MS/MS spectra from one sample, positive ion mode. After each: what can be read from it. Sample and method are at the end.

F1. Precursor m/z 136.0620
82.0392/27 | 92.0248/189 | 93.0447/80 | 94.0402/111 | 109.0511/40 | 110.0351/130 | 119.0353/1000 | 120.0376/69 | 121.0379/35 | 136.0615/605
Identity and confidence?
Putatively Adenine (C5H5N5, [M+H]+): Nc1nc[nH]c2ncnc1-2. Eluted at 20 s.
Peaks: 136.0615 = C5H6N5+ precursor; 119.0353 = C5H3N4+ loss of NH3; 109.0511 = C4H5N4+ loss of HCN; 94.0402 = C4H4N3+ loss of CH2N2; 92.0248 = C4H2N3+ loss of CH4N2; 82.0392 = C3H4N3+ loss of C2H2N2

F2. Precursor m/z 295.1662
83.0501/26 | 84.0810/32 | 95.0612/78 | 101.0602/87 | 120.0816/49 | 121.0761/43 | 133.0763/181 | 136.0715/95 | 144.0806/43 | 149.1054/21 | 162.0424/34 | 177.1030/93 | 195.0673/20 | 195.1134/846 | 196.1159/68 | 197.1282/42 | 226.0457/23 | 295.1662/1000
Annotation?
Best ion formula, uncertain: C15H23N2O4+. Eluted at 181 s.
Peaks: 295.1662 = C15H23N2O4+ precursor; 197.1282 = C10H17N2O2+ loss of C5H6O2; 195.1134 = C10H15N2O2+ loss of C5H8O2; 177.1030 = C10H13N2O+ loss of C5H10O3; 144.0806 = C10H10N+ loss of C5H13NO4; 133.0763 = C8H9N2+ loss of C7H14O4; 121.0761 = C7H9N2+ loss of C8H14O4; 120.0816 = C8H10N+ loss of C7H13NO4; 101.0602 = C5H9O2+ loss of C10H14N2O2; 95.0612 = C5H7N2+

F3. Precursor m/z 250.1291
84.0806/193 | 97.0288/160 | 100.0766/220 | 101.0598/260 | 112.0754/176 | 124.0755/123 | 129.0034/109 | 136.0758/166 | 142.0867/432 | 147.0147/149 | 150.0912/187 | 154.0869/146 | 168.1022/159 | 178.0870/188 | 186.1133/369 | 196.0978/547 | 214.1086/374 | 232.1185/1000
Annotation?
Likely formula C10H19NO6 ([M+H]+, ion C10H20NO6+). Eluted at 19 s.
Peaks: 232.1185 = C10H18NO5+ loss of H2O; 214.1086 = C10H16NO4+ loss of 2 H2O; 196.0978 = C10H14NO3+ loss of 3 H2O; 186.1133 = C9H16NO3+ loss of CH2O2 + H2O; 178.0870 = C10H12NO2+ loss of H8O4; 168.1022 = C9H14NO2+ loss of CH6O4; 154.0869 = C8H12NO2+ loss of C2H8O4; 150.0912 = C9H12NO+ loss of CH8O5; 142.0867 = C7H12NO2+ loss of C3H8O4; 136.0758 = C8H10NO+ loss of C2H10O5; 124.0755 = C7H10NO+ loss of C3H10O5; 112.0754 = C6H10NO+ loss of C4H10O5; 101.0598 = C5H9O2+ loss of C5H11NO4; 100.0766 = C5H10NO+ loss of C5H10O5; 97.0288 = C5H5O2+ loss of C5H15NO4; 84.0806 = C5H10N+ loss of C5H10O6
Structure candidates for C10H19NO6 [M+H]+, most likely first: 0.15 O=C(O)CCCCNCC1(O)OCC(O)C1O; 0.08 O=C(O)CCCCNCC(=O)C(O)C(O)CO (in silico); 0.77 none of these

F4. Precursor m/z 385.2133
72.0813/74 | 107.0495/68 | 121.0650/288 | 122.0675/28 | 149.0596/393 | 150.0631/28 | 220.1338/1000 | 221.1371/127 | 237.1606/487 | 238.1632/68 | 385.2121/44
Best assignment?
The ion is C22H29N2O4+. Eluted at 250 s.
Peaks: 385.2121 = C22H29N2O4+ precursor; 237.1606 = C13H21N2O2+ loss of C9H8O2; 220.1338 = C13H18NO2+ loss of C9H11NO2; 149.0596 = C9H9O2+; 121.0650 = C8H9O+; 107.0495 = C7H7O+; 72.0813 = C4H10N+

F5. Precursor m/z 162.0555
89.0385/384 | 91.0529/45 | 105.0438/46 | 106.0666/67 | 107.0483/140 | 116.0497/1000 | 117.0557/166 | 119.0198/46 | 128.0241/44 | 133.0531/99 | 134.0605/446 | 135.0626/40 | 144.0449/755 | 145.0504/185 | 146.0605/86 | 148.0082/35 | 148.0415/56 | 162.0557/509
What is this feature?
Likely formula C9H7NO2 ([M+H]+, ion C9H8NO2+). Eluted at 175 s.
Peaks: 162.0557 = C9H8NO2+ precursor; 144.0449 = C9H6NO+ loss of H2O; 134.0605 = C8H8NO+ loss of CO; 116.0497 = C8H6N+ loss of CH2O2; 107.0483 = C7H7O+ loss of C2HNO; 89.0385 = C7H5+ loss of C2H3NO2
Structure candidates for C9H7NO2 [M+H]+, most likely first: 0.07 2,8-Quinolinediol, O=c1ccc2cccc(O)c2[nH]1; 0.04 quinoline-2,6-diol, Oc1ccc2nc(O)ccc2c1; 0.04 Quinoline-4,8-diol, Oc1ccnc2c(O)cccc12; 0.85 none of these

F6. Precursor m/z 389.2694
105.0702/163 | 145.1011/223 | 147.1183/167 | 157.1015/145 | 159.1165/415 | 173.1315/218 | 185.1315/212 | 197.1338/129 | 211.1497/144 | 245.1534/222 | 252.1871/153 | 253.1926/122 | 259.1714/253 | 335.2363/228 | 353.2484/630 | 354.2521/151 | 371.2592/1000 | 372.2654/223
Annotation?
The ion is C24H37O4+. Likely class: Steroids and steroid derivatives. Eluted at 287 s.
Peaks: 371.2592 = C24H35O3+ loss of H2O; 353.2484 = C24H33O2+ loss of 2 H2O; 335.2363 = C24H31O+ loss of 3 H2O; 252.1871 = C19H24+•; 245.1534 = C16H21O2+ loss of C8H16O2; 159.1165 = C12H15+; 157.1015 = C12H13+; 145.1011 = C11H13+; 105.0702 = C8H9+

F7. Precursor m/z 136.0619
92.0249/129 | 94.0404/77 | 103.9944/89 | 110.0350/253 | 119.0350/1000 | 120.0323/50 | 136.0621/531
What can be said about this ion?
The ion is C5H6N5+. Eluted at 53 s.
Peaks: 136.0621 = C5H6N5+ precursor; 119.0350 = C5H3N4+ loss of NH3; 94.0404 = C4H4N3+ loss of CH2N2; 92.0249 = C4H2N3+ loss of CH4N2

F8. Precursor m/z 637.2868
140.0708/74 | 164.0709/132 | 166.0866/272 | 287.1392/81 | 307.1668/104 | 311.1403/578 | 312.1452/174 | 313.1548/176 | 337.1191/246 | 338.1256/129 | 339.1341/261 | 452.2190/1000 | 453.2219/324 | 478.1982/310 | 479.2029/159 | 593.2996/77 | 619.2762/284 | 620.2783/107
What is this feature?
Likely formula C33H40N4O9 ([M+H]+, ion C33H41N4O9+). Eluted at 228 s.
Peaks: 619.2762 = C33H39N4O8+ loss of H2O; 593.2996 = C32H41N4O7+ loss of CO2; 479.2029 = C23H31N2O9+ loss of C10H10N2; 478.1982 = C26H28N3O6+ loss of C7H13NO3; 452.2190 = C25H30N3O5+ loss of C8H11NO4; 339.1341 = C19H19N2O4+; 338.1256 = C19H18N2O4+•; 337.1191 = C19H17N2O4+; 313.1548 = C18H21N2O3+; 311.1403 = C18H19N2O3+; 307.1668 = C16H23N2O4+; 287.1392 = C16H19N2O3+; 166.0866 = C9H12NO2+; 164.0709 = C9H10NO2+; 140.0708 = C7H10NO2+
Structure candidates for C33H40N4O9 [M+H]+, most likely first: 0.06 CC1=C(CCC(=O)O)C(=Cc2[nH]c(CC3NC(=O)C(C(O)CO)=C3C)c(C)c2CCC(=O)O)N=C1C=C1NC(=O)C(C)=C1CCO (in silico); 0.04 Cc1c(C=O)[nH]c(Cc2[nH]c3c(c2C)C(=O)C(C(=O)O)C3c2[nH]c(CC3NC(=O)C(CO)C3C)c(C)c2CCC(=O)O)c1CCO (in silico); 0.90 none of these

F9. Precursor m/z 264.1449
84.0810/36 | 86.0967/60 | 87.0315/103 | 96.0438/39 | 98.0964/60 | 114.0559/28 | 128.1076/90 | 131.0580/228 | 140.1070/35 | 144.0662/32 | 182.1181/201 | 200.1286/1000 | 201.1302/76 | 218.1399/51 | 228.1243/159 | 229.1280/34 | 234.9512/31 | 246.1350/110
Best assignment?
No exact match. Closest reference: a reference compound, CC(C)(C)C(N)C(=O)OCC(=O)C(O)C(O)C(O)CO ([M+H]+ 294.1547), shifted by -30.0106 (-CH2O). Likely C11H21NO6, observed as [M+H]+. The formula is firmer than the structure. Eluted at 47 s.
Peaks: 246.1350 = C11H20NO5+ loss of H2O; 228.1243 = C11H18NO4+ loss of 2 H2O; 218.1399 = C10H20NO4+ loss of CH2O2; 200.1286 = C10H18NO3+ loss of CH2O2 + H2O; 182.1181 = C10H16NO2+ loss of CH6O4; 140.1070 = C8H14NO+ loss of C3H8O5; 128.1076 = C7H14NO+ loss of C4H8O5; 98.0964 = C6H12N+ loss of C5H10O6; 86.0967 = C5H12N+ loss of C6H10O6; 84.0810 = C5H10N+ loss of C6H12O6

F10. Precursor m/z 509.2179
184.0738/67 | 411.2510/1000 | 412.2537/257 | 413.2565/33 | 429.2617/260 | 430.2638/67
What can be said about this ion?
Likely formula C24H38O8S ([M+Na]+, ion C24H38NaO8S+). Likely class: Steroids and steroid derivatives. Eluted at 287 s.
Peaks: 429.2617 = C24H38NaO5+ loss of SO3; 411.2510 = C24H36NaO4+ loss of H2O4S
Structure candidates for C24H38O8S [M+Na]+, most likely first: 0.13 CC(CCC(=O)O)C1CCC2C3C(O)CC4CC(OS(=O)(=O)O)CCC4(C)C3CC(=O)C12C (in silico); 0.13 CC(CCC(=O)O)C1CCC2C3C(OS(=O)(=O)O)CC4CC(=O)CCC4(C)C3CC(O)C12C; 0.03 CC(CCC(=O)O)C1CCC2C3C(=O)CC4CC(O)CCC4(C)C3CC(OS(=O)(=O)O)C12C (in silico); 0.71 none of these

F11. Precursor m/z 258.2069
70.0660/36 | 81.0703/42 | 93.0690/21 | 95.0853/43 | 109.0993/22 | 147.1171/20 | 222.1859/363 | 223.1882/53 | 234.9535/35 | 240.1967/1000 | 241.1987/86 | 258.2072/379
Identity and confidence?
Likely formula C14H27NO3 ([M+H]+, ion C14H28NO3+). Eluted at 205 s.
Peaks: 258.2072 = C14H28NO3+ precursor; 240.1967 = C14H26NO2+ loss of H2O; 222.1859 = C14H24NO+ loss of 2 H2O; 95.0853 = C7H11+ loss of C7H17NO3; 81.0703 = C6H9+ loss of C8H19NO3
Structure candidates for C14H27NO3 [M+H]+, most likely first: 0.21 CC1NC(CCCCCCCC(=O)O)CCC1O; 0.79 none of these

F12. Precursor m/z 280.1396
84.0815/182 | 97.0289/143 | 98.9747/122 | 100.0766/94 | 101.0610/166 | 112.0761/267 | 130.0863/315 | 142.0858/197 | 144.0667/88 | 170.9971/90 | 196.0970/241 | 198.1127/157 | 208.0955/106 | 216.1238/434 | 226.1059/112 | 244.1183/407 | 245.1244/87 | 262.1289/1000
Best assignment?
Likely formula C11H21NO7 ([M+H]+, ion C11H22NO7+). Eluted at 23 s.
Peaks: 262.1289 = C11H20NO6+ loss of H2O; 244.1183 = C11H18NO5+ loss of 2 H2O; 216.1238 = C10H18NO4+ loss of CH2O2 + H2O; 198.1127 = C10H16NO3+ loss of CH6O4; 196.0970 = C10H14NO3+ loss of CH8O4; 144.0667 = C6H10NO3+ loss of C5H12O4; 142.0858 = C7H12NO2+ loss of C4H10O5; 130.0863 = C6H12NO2+ loss of C5H10O5; 112.0761 = C6H10NO+ loss of C5H12O6; 100.0766 = C5H10NO+ loss of C6H12O6; 97.0289 = C5H5O2+ loss of C6H17NO5; 84.0815 = C5H10N+ loss of C6H12O7
Structure candidates for C11H21NO7 [M+H]+, most likely first: 0.06 N-(1-Deoxy-1-fructosyl)valine, CC(C)C(NCC1(O)OC(CO)C(O)C1O)C(=O)O; 0.06 N-(1-deoxy-fructopyranos-1-yl)-valine betaine, CC(C)C(NCC1(O)OCC(O)C(O)C1O)C(=O)O; 0.05 CC(C)C(NCC(=O)C(O)C(O)C(O)CO)C(=O)O; 0.03 O=C(O)CCCCNCC(=O)C(O)C(O)C(O)CO; 0.80 none of these

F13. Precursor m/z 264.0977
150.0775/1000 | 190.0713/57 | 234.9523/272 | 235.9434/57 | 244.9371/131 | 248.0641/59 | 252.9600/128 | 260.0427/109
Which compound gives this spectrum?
No confident match or formula. Eluted at 131 s.

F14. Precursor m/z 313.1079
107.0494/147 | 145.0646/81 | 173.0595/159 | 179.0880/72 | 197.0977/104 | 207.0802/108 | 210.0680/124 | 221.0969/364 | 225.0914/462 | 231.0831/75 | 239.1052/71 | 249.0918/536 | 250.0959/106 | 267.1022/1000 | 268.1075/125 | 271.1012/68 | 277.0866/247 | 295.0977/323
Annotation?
The ion is C18H17O5+. Eluted at 241 s.
Peaks: 295.0977 = C18H15O4+ loss of H2O; 277.0866 = C18H13O3+ loss of 2 H2O; 267.1022 = C17H15O3+ loss of CH2O2; 249.0918 = C17H13O2+ loss of CH2O2 + H2O; 225.0914 = C15H13O2+ loss of C3H4O3; 221.0969 = C16H13O+ loss of C2H4O4; 210.0680 = C14H10O2+•; 207.0802 = C15H11O+ loss of C3H6O4; 173.0595 = C11H9O2+ loss of C7H8O3; 145.0646 = C10H9O+ loss of C8H8O4; 107.0494 = C7H7O+

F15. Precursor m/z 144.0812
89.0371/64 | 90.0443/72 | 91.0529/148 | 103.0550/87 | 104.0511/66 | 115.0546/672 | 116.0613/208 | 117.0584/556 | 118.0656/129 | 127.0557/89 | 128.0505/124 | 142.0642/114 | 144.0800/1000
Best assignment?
The ion is C10H10N+. May be an in-source fragment. Eluted at 159 s.
Peaks: 144.0800 = C10H10N+ precursor; 128.0505 = C9H6N+ loss of CH4; 118.0656 = C8H8N+ loss of C2H2; 117.0584 = C8H7N+•; 116.0613 = C9H8+•; 115.0546 = C9H7+ loss of CH3N; 103.0550 = C8H7+ loss of C2H3N

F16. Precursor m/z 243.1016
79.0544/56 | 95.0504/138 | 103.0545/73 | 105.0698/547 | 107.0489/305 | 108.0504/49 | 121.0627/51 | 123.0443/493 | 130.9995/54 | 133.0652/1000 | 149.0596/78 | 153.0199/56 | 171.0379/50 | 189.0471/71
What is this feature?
[M+H]+ of Equol (C15H14O3); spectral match. Oc1ccc(C2COc3cc(O)ccc3C2)cc1. Eluted at 284 s.
Peaks: 149.0596 = C9H9O2+ loss of C6H6O; 133.0652 = C9H9O+ loss of C6H6O2; 123.0443 = C7H7O2+ loss of C8H8O; 107.0489 = C7H7O+ hydroxybenzyl; 105.0698 = C8H9+ loss of C7H6O3; 103.0545 = C8H7+ loss of C7H8O3; 79.0544 = C6H7+ loss of C9H8O3

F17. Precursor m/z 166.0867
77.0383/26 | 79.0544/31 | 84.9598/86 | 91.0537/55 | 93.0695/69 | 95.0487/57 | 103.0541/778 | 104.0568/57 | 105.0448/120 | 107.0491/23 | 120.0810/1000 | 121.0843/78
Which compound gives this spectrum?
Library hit: Phenylalanine; C9H11NO2; [M+H]+; C(c1ccccc1)C(N)C(=O)O. Eluted at 61 s.
Peaks: 120.0810 = C8H10N+ phenylalanine immonium; 103.0541 = C8H7+ loss of CH5NO2; 95.0487 = C6H7O+ loss of C3H5NO; 93.0695 = C7H9+ loss of C2H3NO2; 91.0537 = C7H7+ benzyl/tropylium; 79.0544 = C6H7+ loss of C3H5NO2

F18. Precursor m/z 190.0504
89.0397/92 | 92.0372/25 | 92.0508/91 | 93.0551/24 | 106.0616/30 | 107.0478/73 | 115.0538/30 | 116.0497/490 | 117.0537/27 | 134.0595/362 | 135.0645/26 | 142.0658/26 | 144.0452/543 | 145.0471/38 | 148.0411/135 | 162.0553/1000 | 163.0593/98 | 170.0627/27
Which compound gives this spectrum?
The ion is C10H8NO3+. Eluted at 177 s.
Peaks: 162.0553 = C9H8NO2+ loss of CO; 144.0452 = C9H6NO+ loss of CH2O2; 134.0595 = C8H8NO+ loss of C2O2; 116.0497 = C8H6N+ loss of C2H2O3; 89.0397 = C7H5+ loss of C3H3NO3

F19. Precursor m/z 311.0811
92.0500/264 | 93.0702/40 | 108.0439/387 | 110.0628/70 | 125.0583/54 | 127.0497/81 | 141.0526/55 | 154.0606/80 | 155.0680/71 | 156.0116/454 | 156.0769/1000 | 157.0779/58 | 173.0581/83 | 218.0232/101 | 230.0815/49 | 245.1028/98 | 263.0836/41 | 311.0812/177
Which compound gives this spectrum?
[M+H]+, C12H14N4O4S, O=S(=O)(Nc1cc(OC)nc(OC)n1)c1ccc(N)cc1, Sulfadimethoxine [level 2] The spectrum does not separate it from Sulfadoxine (COc1ncnc(NS(=O)(=O)c2ccc(N)cc2)c1OC). Eluted at 257 s.
Peaks: 311.0812 = C12H15N4O4S+ precursor; 245.1028 = C12H13N4O2+ loss of H2O2S; 218.0232 = C6H8N3O4S+ loss of C6H7N; 156.0769 = C6H10N3O2+ loss of C6H5NO2S; 156.0116 = C6H6NO2S+ loss of C6H9N3O2; 154.0606 = C6H8N3O2+ loss of C6H7NO2S; 127.0497 = C5H7N2O2+ loss of C7H8N2O2S; 108.0439 = C6H6NO+; 92.0500 = C6H6N+

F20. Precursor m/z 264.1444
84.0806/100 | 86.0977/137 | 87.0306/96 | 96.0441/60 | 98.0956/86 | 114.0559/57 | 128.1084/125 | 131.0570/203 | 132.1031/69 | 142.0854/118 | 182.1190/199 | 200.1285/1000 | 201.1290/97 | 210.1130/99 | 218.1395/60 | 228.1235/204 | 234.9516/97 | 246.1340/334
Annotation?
The ion is C11H22NO6+. Eluted at 39 s.
Peaks: 246.1340 = C11H20NO5+ loss of H2O; 228.1235 = C11H18NO4+ loss of 2 H2O; 218.1395 = C10H20NO4+ loss of CH2O2; 210.1130 = C11H16NO3+ loss of 3 H2O; 200.1285 = C10H18NO3+ loss of CH2O2 + H2O; 142.0854 = C7H12NO2+ loss of C4H10O4; 132.1031 = C6H14NO2+ loss of C5H8O4; 114.0559 = C5H8NO2+ loss of C6H14O4; 98.0956 = C6H12N+ loss of C5H10O6; 96.0441 = C5H6NO+ loss of C6H16O5; 84.0806 = C5H10N+ loss of C6H12O6

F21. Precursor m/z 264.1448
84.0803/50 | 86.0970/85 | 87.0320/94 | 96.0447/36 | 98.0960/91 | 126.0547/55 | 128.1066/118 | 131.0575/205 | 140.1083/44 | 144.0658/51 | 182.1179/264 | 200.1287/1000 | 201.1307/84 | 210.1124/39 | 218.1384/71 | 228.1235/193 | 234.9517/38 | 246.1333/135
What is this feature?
Likely formula C11H21NO6 ([M+H]+, ion C11H22NO6+). Eluted at 45 s.
Peaks: 246.1333 = C11H20NO5+ loss of H2O; 228.1235 = C11H18NO4+ loss of 2 H2O; 218.1384 = C10H20NO4+ loss of CH2O2; 200.1287 = C10H18NO3+ loss of CH2O2 + H2O; 182.1179 = C10H16NO2+ loss of CH6O4; 144.0658 = C6H10NO3+ loss of C5H12O3; 128.1066 = C7H14NO+ loss of C4H8O5; 126.0547 = C6H8NO2+ loss of C5H14O4; 98.0960 = C6H12N+ loss of C5H10O6; 86.0970 = C5H12N+ loss of C6H10O6; 84.0803 = C5H10N+ loss of C6H12O6
Structure candidates for C11H21NO6 [M+H]+, most likely first: 0.19 CC(C)CC(NCC(=O)C(O)C(O)CO)C(=O)O; 0.16 CC(C)CC(NCC1(O)OCC(O)C1O)C(=O)O (in silico); 0.65 none of these

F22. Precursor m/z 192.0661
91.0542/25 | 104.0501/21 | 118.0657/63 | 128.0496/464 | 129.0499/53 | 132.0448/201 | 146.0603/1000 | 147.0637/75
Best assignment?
[M+H]+ of (2-oxo-2,3-dihydro-1H-indol-3-yl)acetic acid (C10H9NO3); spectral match. O=C(O)CC1C(O)=Nc2ccccc21 Alternative with the same formula: 2-oxo-1,2,3,4-tetrahydroquinoline-4-carboxylic acid (O=C1CC(C(=O)O)c2ccccc2N1). Eluted at 197 s.
Peaks: 146.0603 = C9H8NO+ loss of CH2O2; 132.0448 = C8H6NO+ loss of C2H4O2; 128.0496 = C9H6N+ loss of CH2O2 + H2O; 118.0657 = C8H8N+ loss of C2H2O3; 104.0501 = C7H6N+ loss of C3H4O3; 91.0542 = C7H7+ loss of C3H3NO3

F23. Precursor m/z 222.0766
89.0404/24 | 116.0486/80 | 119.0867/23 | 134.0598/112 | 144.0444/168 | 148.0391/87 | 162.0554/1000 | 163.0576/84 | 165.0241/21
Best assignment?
Likely formula C11H11NO4 ([M+H]+, ion C11H12NO4+). Eluted at 213 s.
Peaks: 162.0554 = C9H8NO2+ loss of C2H4O2; 148.0391 = C8H6NO2+ loss of C3H6O2; 144.0444 = C9H6NO+ loss of C2H6O3; 134.0598 = C8H8NO+ loss of C3H4O3; 116.0486 = C8H6N+ loss of C3H6O4
Structure candidates for C11H11NO4 [M+H]+, most likely first: 0.11 Methyl 5-hydroxyoxindole-3-acetate, COC(=O)CC1C(=O)Nc2ccc(O)cc21; 0.05 3,5-dihydroxy-3-(2-oxopropyl)-1H-indol-2-one, CC(=O)CC1(O)C(=O)Nc2ccc(O)cc21; 0.84 none of these

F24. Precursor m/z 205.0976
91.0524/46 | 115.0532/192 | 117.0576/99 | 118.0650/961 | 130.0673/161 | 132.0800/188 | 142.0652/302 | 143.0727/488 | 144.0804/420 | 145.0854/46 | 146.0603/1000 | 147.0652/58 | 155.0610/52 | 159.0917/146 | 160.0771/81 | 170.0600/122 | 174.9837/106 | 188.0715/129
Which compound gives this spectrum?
Neutral formula C11H12N2O2 ([M+H]+); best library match Tryptophan, SMILES NC(Cc1c[nH]c2ccccc12)C(=O)O. Eluted at 144 s.
Peaks: 188.0715 = C11H10NO2+ loss of NH3; 170.0600 = C11H8NO+ loss of H2O + NH3; 159.0917 = C10H11N2+ tryptophan immonium; 146.0603 = C9H8NO+ loss of C2H5NO; 144.0804 = C10H10N+ loss of CH3NO2; 143.0727 = C10H9N+•; 142.0652 = C10H8N+ loss of CH5NO2; 132.0800 = C9H10N+ loss of C2H3NO2; 118.0650 = C8H8N+ loss of C3H5NO2

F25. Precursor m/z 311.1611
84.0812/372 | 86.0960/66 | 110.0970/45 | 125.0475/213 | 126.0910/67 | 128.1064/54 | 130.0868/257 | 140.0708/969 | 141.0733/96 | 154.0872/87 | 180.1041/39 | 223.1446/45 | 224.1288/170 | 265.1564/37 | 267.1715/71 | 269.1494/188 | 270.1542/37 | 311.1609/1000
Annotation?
Likely formula C15H22N2O5 ([M+H]+, ion C15H23N2O5+). Eluted at 166 s.
Peaks: 311.1609 = C15H23N2O5+ precursor; 269.1494 = C13H21N2O4+ loss of C2H2O; 267.1715 = C14H23N2O3+ loss of CO2; 224.1288 = C12H18NO3+ loss of C3H5NO2; 223.1446 = C12H19N2O2+ loss of C3H4O3; 154.0872 = C8H12NO2+ loss of C7H11NO3; 140.0708 = C7H10NO2+ loss of C8H13NO3; 130.0868 = C6H12NO2+ loss of C9H11NO3; 128.1064 = C7H14NO+ loss of C8H9NO4; 126.0910 = C7H12NO+ loss of C8H11NO4; 125.0475 = C6H7NO2+•; 110.0970 = C7H12N+; 86.0960 = C5H12N+; 84.0812 = C5H10N+
Structure candidates for C15H22N2O5 [M+H]+, most likely first: 0.07 COc1cn(CCCCC(NC(C)=O)C(=O)O)c(C)cc1=O (in silico); 0.03 CCc1c(O)c(=O)ccn1CCCCC(NC(C)=O)C(=O)O (in silico); 0.90 none of these

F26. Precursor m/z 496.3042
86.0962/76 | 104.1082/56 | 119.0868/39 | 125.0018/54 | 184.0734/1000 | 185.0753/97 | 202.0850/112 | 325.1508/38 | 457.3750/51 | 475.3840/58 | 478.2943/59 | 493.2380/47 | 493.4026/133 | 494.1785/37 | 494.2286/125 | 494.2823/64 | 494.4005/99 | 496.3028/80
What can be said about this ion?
Not annotated. Eluted at 265 s.

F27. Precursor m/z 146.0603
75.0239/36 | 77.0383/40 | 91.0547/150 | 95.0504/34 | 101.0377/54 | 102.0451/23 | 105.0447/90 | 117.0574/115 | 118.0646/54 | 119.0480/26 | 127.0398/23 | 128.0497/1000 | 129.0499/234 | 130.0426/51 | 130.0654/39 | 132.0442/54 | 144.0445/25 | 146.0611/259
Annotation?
The ion is C9H8NO+. Likely class: Isoquinolines and derivatives. May be an in-source fragment. Eluted at 198 s.
Peaks: 146.0611 = C9H8NO+ precursor; 132.0442 = C8H6NO+ loss of CH2; 128.0497 = C9H6N+ loss of H2O; 118.0646 = C8H8N+ loss of CO; 117.0574 = C8H7N+•; 101.0377 = C8H5+ loss of CH3NO; 91.0547 = C7H7+ loss of C2HNO

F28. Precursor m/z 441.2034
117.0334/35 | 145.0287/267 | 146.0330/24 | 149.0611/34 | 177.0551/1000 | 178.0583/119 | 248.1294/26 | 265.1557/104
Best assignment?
C24H28N2O6, seen as [M+H]+. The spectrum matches Diferuloyl putrescine, COc1cc(C=CC(=O)NCCCCNC(=O)C=Cc2ccc(O)c(OC)c2)ccc1O (MSI level 2). Eluted at 261 s.
Peaks: 265.1557 = C14H21N2O3+ loss of C10H8O3; 248.1294 = C14H18NO3+ loss of C10H11NO3; 177.0551 = C10H9O3+ feruloyl acylium; 145.0287 = C9H5O2+; 117.0334 = C8H5O+

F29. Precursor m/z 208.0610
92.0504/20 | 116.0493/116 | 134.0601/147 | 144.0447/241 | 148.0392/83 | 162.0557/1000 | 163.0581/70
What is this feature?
Likely formula C10H9NO4 ([M+H]+, ion C10H10NO4+). Eluted at 174 s.
Peaks: 162.0557 = C9H8NO2+ loss of CH2O2; 148.0392 = C8H6NO2+ loss of C2H4O2; 144.0447 = C9H6NO+ loss of CH2O2 + H2O; 134.0601 = C8H8NO+ loss of C2H2O3; 116.0493 = C8H6N+ loss of C2H4O4
Structure candidates for C10H9NO4 [M+H]+, most likely first: 0.14 2-(7-hydroxy-2-oxo-1,3-dihydroindol-3-yl)acetic acid, O=C(O)CC1C(=O)Nc2c(O)cccc21; 0.05 2-(6-hydroxy-2-oxo-1,3-dihydroindol-3-yl)acetic acid, O=C(O)CC1C(=O)Nc2cc(O)ccc21; 0.03 2-(5-hydroxy-2-oxo-1,3-dihydroindol-3-yl)acetic acid, O=C(O)CC1C(=O)Nc2ccc(O)cc21 (in silico); 0.78 none of these

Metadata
Source: Mus musculus
Instrument: maXis
Preparation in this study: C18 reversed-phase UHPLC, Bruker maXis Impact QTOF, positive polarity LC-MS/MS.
Method: C18 reversed-phase UHPLC, positive mode, maXis Impact
Title: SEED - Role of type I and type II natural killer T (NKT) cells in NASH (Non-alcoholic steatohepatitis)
